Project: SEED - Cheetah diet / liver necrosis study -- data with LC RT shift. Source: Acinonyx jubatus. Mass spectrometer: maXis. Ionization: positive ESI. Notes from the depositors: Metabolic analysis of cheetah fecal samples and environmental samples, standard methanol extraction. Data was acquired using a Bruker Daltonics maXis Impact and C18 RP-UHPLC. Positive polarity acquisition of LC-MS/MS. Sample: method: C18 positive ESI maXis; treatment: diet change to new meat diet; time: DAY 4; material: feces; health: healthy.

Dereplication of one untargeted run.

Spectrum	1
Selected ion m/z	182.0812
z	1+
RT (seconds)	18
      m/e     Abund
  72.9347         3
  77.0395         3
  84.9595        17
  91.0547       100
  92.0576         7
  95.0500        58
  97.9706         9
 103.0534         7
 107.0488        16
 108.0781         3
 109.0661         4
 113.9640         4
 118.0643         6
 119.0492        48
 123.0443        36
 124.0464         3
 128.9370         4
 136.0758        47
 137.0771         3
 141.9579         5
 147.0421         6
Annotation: [M+H]+, C9H11NO3, NC(Cc1ccc(O)cc1)C(=O)O, Tyrosine [level 2]. (Organic acids and derivatives / Carboxylic acids and derivatives).
Peaks:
136.0758: C8H10NO+ tyrosine immonium
123.0443: C7H7O2+
119.0492: C8H7O+
107.0488: C7H7O+ hydroxybenzyl
95.0500: C6H7O+ (*c1ccc(O)cc1)
91.0547: C7H7+ benzyl/tropylium
77.0395: C6H5+ phenyl

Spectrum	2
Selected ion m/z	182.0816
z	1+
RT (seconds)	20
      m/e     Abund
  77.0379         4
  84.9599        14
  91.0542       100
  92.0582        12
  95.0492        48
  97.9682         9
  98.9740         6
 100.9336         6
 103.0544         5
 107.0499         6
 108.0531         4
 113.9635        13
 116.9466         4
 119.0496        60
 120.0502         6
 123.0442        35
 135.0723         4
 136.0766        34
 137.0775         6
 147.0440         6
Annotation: Neutral formula C9H11NO3 ([M+H]+); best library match Tyrosine, SMILES c1(O)ccc(CC(N)C(=O)O)cc1. (Carboxylic acids and derivatives).
Peaks:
136.0766: C8H10NO+ tyrosine immonium
123.0442: C7H7O2+
119.0496: C8H7O+
107.0499: C7H7O+ hydroxybenzyl
95.0492: C6H7O+ (*c1ccc(O)cc1)
91.0542: C7H7+ benzyl/tropylium
77.0379: C6H5+ phenyl

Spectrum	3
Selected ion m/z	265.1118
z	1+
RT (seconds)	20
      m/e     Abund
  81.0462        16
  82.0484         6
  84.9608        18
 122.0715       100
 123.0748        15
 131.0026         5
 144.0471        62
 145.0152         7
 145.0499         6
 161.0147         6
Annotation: The ion is C12H17N4OS+. Class: Diazines.
Peaks:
122.0715: C6H8N3+

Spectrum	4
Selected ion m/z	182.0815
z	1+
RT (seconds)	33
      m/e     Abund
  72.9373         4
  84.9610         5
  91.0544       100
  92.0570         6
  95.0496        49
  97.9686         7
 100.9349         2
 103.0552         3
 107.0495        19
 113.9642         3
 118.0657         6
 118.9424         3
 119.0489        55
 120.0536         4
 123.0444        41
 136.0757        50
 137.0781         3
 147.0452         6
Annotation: Putatively Tyrosine (C9H11NO3, [M+H]+): NC(Cc1ccc(O)cc1)C(=O)O. (Organic acids and derivatives > Carboxylic acids and derivatives).
Peaks:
136.0757: C8H10NO+ tyrosine immonium
123.0444: C7H7O2+
119.0489: C8H7O+
107.0495: C7H7O+ hydroxybenzyl
95.0496: C6H7O+ (*c1ccc(O)cc1)
91.0544: C7H7+ benzyl/tropylium

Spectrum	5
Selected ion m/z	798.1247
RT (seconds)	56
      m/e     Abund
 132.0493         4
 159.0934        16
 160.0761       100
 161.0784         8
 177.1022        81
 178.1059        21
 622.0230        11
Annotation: Unknown.

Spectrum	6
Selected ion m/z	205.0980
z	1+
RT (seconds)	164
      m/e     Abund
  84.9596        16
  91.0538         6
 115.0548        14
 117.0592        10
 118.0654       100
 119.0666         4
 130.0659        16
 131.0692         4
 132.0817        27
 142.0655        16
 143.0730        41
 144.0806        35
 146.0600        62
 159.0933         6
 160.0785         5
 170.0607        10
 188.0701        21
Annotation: Level 2: Tryptophan | C11H12N2O2 | [M+H]+ | NC(Cc1c[nH]c2ccccc12)C(=O)O. Class: Indoles and derivatives.
Peaks:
188.0701: C11H10NO2+
170.0607: C11H8NO+
146.0600: C9H8NO+
144.0806: C10H10N+
143.0730: C10H9N+•
142.0655: C10H8N+
132.0817: C9H10N+ (*Cc1c[nH]c2ccccc12)
130.0659: C9H8N+ indolylmethyl (quinolinium)
118.0654: C8H8N+ (*c1c[nH]c2ccccc12)
115.0548: C9H7+
91.0538: C7H7+

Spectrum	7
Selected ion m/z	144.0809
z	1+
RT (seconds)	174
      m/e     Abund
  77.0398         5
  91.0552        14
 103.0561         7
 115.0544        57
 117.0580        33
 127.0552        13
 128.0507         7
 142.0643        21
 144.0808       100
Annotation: The ion is C10H10N+. Class: Indoles and derivatives.
Peaks:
144.0808: C10H10N+ (precursor)
128.0507: C9H6N+
127.0552: C10H7+
117.0580: C8H7N+•
115.0544: C9H7+
91.0552: C7H7+

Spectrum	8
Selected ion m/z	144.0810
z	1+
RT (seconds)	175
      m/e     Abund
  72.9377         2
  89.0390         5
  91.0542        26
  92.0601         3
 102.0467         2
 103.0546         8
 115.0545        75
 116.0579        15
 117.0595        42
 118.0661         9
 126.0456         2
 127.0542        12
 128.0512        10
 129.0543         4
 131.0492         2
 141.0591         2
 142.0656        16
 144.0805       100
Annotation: The ion is C10H10N+. Class: Indoles and derivatives.
Peaks:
144.0805: C10H10N+ (precursor)
127.0542: C10H7+
118.0661: C8H8N+
115.0545: C9H7+
103.0546: C8H7+
91.0542: C7H7+
89.0390: C7H5+

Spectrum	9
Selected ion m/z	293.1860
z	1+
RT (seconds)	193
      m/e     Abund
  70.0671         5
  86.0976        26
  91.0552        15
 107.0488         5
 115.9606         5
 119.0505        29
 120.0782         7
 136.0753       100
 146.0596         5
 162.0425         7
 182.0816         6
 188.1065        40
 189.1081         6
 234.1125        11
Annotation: The ion is C16H25N2O3+. Class: Carboxylic acids and derivatives.
Peaks:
234.1125: C13H16NO3+
188.1065: C12H14NO+
182.0816: C9H12NO3+
146.0596: C9H8NO+
136.0753: C8H10NO+
107.0488: C7H7O+
91.0552: C7H7+
86.0976: C5H12N+

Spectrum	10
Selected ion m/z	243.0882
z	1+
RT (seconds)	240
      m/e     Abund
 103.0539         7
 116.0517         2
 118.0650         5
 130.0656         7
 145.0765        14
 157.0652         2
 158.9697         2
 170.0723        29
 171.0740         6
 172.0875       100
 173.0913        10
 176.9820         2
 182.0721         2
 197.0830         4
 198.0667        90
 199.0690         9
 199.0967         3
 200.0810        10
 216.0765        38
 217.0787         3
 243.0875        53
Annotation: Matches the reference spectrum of lumichrome. Formula C12H10N4O2, ion [M+H]+, structure Cc1cc2nc3[nH]c(=O)[nH]c(=O)c3nc2cc1C. Isomers are not excluded. Belongs to Pteridines and derivatives.
Peaks:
243.0875: C12H11N4O2+ (precursor)
216.0765: C11H10N3O2+
198.0667: C11H8N3O+
197.0830: C11H9N4+
182.0721: C11H8N3+
172.0875: C10H10N3+
170.0723: C10H8N3+
145.0765: C9H9N2+
130.0656: C9H8N+
118.0650: C8H8N+
103.0539: C8H7+

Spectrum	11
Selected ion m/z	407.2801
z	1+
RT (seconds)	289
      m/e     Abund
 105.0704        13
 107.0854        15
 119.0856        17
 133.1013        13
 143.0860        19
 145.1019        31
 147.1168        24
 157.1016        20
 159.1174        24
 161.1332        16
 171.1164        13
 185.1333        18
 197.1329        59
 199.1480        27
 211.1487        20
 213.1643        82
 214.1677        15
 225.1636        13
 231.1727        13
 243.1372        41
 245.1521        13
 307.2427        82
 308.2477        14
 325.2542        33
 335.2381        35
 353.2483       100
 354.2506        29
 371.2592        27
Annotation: 3-alpha-7-beta-12-keto, C24H38O5, [M+H]+, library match (level 2). SMILES CC(CCC(=O)O)C1CCC2C3C(O)CC4CC(O)CCC4(C)C3CC(=O)C12C A positional isomer or stereoisomer could give the same spectrum. Compound class: Lipids and lipid-like molecules / Steroids and steroid derivatives.
Peaks:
371.2592: C24H35O3+
353.2483: C24H33O2+
335.2381: C24H31O+
325.2542: C23H33O+
307.2427: C23H31+
213.1643: C16H21+
211.1487: C16H19+
199.1480: C15H19+
197.1329: C15H17+
185.1333: C14H17+
171.1164: C13H15+
161.1332: C12H17+
159.1174: C12H15+
157.1016: C12H13+
147.1168: C11H15+
145.1019: C11H13+
143.0860: C11H11+
133.1013: C10H13+
119.0856: C9H11+
107.0854: C8H11+
105.0704: C8H9+

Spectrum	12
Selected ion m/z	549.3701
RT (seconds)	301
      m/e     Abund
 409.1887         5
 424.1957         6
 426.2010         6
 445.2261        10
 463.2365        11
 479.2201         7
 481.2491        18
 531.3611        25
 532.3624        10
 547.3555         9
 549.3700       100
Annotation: No confident match or formula.

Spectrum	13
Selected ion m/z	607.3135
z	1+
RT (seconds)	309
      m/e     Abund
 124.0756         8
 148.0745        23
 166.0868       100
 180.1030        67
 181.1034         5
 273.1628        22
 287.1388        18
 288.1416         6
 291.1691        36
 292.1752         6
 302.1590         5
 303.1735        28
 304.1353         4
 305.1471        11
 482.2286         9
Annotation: C33H43N4O7+; most likely C33H42N4O7 as [M+H]+. No structure assigned. Class: Tetrapyrroles and derivatives.
Peaks:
482.2286: C26H32N3O6+
305.1471: C11H21N4O6+
303.1735: C20H21N3+•
287.1388: C16H19N2O3+
180.1030: C10H14NO2+
166.0868: C9H12NO2+
148.0745: C7H8N4+•
124.0756: C7H10NO+

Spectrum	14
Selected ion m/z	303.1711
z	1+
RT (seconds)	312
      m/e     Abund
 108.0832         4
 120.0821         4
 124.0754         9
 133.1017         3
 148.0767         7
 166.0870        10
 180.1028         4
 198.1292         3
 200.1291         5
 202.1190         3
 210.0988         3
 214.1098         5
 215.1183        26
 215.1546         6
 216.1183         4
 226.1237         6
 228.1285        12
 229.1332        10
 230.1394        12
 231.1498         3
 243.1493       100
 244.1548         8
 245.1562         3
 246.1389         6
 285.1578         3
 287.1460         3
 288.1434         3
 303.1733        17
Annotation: The ion is C17H23N2O3+. Class: Tetrapyrroles and derivatives.
Peaks:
303.1733: C17H23N2O3+ (precursor)
243.1493: C15H19N2O+
229.1332: C14H17N2O+
226.1237: C15H16NO+
215.1546: C14H19N2+
215.1183: C13H15N2O+
200.1291: C10H18NO3+
180.1028: C10H14NO2+
166.0870: C9H12NO2+
148.0767: C9H10NO+
124.0754: C7H10NO+

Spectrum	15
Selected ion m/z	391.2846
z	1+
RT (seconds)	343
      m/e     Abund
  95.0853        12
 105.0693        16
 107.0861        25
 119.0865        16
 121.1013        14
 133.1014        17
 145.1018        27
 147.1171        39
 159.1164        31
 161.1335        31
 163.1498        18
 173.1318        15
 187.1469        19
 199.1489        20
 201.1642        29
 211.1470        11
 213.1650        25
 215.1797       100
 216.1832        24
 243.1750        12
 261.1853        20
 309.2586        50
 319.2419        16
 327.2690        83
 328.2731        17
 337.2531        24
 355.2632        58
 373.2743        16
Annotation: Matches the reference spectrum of 12-Ketolithocholic acid. Formula C24H38O4, ion [M+H]+, structure CC(CCC(=O)O)C1CCC2C3CCC4CC(O)CCC4(C)C3CC(=O)C12C. Compound class: Lipids and lipid-like molecules / Steroids and steroid derivatives.
Peaks:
373.2743: C24H37O3+
355.2632: C24H35O2+
337.2531: C24H33O+
327.2690: C23H35O+
319.2419: C24H31+
309.2586: C23H33+
261.1853: C17H25O2+
215.1797: C16H23+
213.1650: C16H21+
201.1642: C15H21+
199.1489: C15H19+
161.1335: C12H17+
159.1164: C12H15+
147.1171: C11H15+
145.1018: C11H13+
133.1014: C10H13+
121.1013: C9H13+
119.0865: C9H11+
107.0861: C8H11+
105.0693: C8H9+
95.0853: C7H11+

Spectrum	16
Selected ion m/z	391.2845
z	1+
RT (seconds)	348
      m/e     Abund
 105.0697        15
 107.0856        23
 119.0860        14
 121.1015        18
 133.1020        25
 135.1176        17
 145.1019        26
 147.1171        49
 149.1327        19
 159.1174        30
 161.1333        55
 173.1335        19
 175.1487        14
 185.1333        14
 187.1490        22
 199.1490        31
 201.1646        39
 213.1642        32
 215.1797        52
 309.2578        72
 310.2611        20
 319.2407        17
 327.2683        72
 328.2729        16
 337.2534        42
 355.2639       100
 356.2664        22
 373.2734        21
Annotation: [M+H]+ of 12-Ketolithocholic acid (C24H38O4); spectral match. CC(CCC(=O)O)C1CCC2C3CCC4CC(O)CCC4(C)C3CC(=O)C12C. Compound class: Lipids and lipid-like molecules / Steroids and steroid derivatives.
Peaks:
373.2734: C24H37O3+
355.2639: C24H35O2+
337.2534: C24H33O+
327.2683: C23H35O+
309.2578: C23H33+
215.1797: C16H23+
213.1642: C16H21+
201.1646: C15H21+
199.1490: C15H19+
187.1490: C14H19+
185.1333: C14H17+
175.1487: C13H19+
173.1335: C13H17+
161.1333: C12H17+
159.1174: C12H15+
149.1327: C11H17+
147.1171: C11H15+
145.1019: C11H13+
135.1176: C10H15+
133.1020: C10H13+
121.1015: C9H13+
119.0860: C9H11+
107.0856: C8H11+
105.0697: C8H9+

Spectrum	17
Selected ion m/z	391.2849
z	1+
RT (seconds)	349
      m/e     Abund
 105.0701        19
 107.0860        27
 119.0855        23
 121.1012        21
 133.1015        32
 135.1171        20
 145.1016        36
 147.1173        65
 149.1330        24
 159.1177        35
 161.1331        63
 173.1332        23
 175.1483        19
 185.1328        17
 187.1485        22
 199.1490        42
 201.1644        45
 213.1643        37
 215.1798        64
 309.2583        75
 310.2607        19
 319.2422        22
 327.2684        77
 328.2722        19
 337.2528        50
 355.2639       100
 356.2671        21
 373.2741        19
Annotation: C24H38O4, seen as [M+H]+. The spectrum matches 12-Ketolithocholic acid, O=C(O)CCC(C)C1CCC2C3CCC4CC(O)CCC4(C)C3CC(=O)C12C (MSI level 2). Belongs to Lipids and lipid-like molecules > Steroids and steroid derivatives.
Peaks:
373.2741: C24H37O3+
355.2639: C24H35O2+
337.2528: C24H33O+
327.2684: C23H35O+
319.2422: C24H31+
309.2583: C23H33+
215.1798: C16H23+
213.1643: C16H21+
201.1644: C15H21+
199.1490: C15H19+
187.1485: C14H19+
185.1328: C14H17+
175.1483: C13H19+
173.1332: C13H17+
161.1331: C12H17+
159.1177: C12H15+
149.1330: C11H17+
147.1173: C11H15+
145.1016: C11H13+
135.1171: C10H15+
133.1015: C10H13+
121.1012: C9H13+
119.0855: C9H11+
107.0860: C8H11+
105.0701: C8H9+

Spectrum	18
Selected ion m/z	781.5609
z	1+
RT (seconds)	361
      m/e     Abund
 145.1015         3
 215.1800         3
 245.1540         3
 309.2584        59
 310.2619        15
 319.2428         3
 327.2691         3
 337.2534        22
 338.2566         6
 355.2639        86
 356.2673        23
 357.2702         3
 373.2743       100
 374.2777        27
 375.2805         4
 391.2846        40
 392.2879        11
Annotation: The ion is C48H77O8+. Class: Steroids and steroid derivatives.
Peaks:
391.2846: C24H39O4+
373.2743: C24H37O3+
355.2639: C24H35O2+
337.2534: C24H33O+
309.2584: C23H33+

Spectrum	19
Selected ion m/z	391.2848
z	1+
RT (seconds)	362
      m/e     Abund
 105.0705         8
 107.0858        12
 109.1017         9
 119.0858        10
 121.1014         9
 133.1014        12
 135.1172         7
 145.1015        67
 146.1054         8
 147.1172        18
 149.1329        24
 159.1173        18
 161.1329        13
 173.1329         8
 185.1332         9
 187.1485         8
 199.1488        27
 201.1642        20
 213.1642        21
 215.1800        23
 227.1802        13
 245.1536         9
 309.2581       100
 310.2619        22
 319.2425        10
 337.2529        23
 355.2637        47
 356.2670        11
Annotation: C24H38O4, seen as [M+H]+. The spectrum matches 12-Ketolithocholic acid, CC(CCC(=O)O)C1CCC2C3CCC4CC(O)CCC4(C)C3CC(=O)C12C (MSI level 2). Class: Lipids and lipid-like molecules / Steroids and steroid derivatives.
Peaks:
355.2637: C24H35O2+
337.2529: C24H33O+
319.2425: C24H31+
309.2581: C23H33+
245.1536: C16H21O2+
227.1802: C17H23+
215.1800: C16H23+
213.1642: C16H21+
201.1642: C15H21+
199.1488: C15H19+
187.1485: C14H19+
185.1332: C14H17+
173.1329: C13H17+
161.1329: C12H17+
159.1173: C12H15+
149.1329: C11H17+
147.1172: C11H15+
145.1015: C11H13+
135.1172: C10H15+
133.1014: C10H13+
121.1014: C9H13+
119.0858: C9H11+
109.1017: C8H13+
107.0858: C8H11+
105.0705: C8H9+

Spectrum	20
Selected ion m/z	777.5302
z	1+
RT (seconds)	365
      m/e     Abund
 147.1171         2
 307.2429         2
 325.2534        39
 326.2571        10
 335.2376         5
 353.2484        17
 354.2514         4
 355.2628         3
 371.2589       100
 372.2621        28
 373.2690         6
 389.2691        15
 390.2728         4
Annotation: The ion is C48H73O8+. Class: Steroids and steroid derivatives.
Peaks:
389.2691: C24H37O4+
371.2589: C24H35O3+
353.2484: C24H33O2+
335.2376: C24H31O+
325.2534: C23H33O+
